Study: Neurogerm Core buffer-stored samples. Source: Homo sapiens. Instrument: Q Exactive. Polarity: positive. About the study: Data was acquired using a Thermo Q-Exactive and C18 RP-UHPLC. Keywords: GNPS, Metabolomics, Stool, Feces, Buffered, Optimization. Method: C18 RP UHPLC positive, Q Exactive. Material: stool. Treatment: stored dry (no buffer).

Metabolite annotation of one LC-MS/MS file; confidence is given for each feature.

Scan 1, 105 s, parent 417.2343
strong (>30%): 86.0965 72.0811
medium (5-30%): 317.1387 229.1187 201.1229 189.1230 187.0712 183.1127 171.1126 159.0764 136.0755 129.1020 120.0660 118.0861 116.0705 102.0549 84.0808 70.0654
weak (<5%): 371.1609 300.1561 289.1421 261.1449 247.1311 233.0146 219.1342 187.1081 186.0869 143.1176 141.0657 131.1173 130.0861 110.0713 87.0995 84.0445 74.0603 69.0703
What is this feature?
Fragment formulas: 229.1187 C10H17N2O4+, 171.1126 C8H15N2O2+, 86.0965 C5H12N+, 84.0808 C5H10N+, 72.0811 C4H10N+, 70.0654 C4H8N+. C18H33N4O7+; most likely C18H32N4O7 as [M+H]+. No structure assigned. Likely class: Polypeptides.

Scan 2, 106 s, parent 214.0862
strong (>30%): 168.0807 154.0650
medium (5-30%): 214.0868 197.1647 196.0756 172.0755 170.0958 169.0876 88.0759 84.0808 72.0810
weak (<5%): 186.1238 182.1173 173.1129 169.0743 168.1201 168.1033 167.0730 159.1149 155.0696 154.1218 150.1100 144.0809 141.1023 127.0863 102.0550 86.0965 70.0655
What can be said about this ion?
Fragments: 196.0756 C13H10NO+, 172.0755 C11H10NO+, 170.0958 C12H12N+, 168.0807 C12H10N+, 154.0650 C11H8N+. Composition C13H12NO2+; not identified further.

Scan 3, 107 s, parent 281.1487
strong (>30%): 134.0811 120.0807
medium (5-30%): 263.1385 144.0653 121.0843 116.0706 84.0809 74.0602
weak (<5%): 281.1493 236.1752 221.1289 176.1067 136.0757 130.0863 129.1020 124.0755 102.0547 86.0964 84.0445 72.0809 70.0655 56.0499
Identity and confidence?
Fragments: 134.0811 C5H12NO3+, 120.0807 C8H10N+. C14H21N2O4+; most likely C14H20N2O4 as [M+H]+. No structure assigned. Likely class: Carboxylic acids and derivatives.
Structure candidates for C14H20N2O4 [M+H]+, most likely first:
- COC(=O)C(NC(=O)C(N)Cc1ccccc1)C(C)O (in silico): 0.21
- not listed: 0.79

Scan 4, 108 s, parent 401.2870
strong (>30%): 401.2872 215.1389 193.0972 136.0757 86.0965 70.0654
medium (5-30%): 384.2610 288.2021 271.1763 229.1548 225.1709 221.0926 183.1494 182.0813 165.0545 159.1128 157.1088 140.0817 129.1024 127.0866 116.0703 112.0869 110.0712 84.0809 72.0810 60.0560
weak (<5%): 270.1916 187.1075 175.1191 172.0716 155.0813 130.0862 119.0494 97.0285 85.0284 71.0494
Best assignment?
C18H37N6O4+; most likely C18H36N6O4 as [M+H]+. No structure assigned. Likely class: Polypeptides.

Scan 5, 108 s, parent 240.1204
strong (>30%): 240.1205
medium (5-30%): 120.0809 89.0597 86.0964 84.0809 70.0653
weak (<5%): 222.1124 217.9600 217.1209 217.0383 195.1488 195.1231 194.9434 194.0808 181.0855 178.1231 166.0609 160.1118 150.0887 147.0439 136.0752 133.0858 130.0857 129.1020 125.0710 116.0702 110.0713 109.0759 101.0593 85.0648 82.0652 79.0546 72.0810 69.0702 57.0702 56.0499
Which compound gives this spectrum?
Composition C10H19NNaO4+; not identified further. Another ion of the same compound would help confirm this.
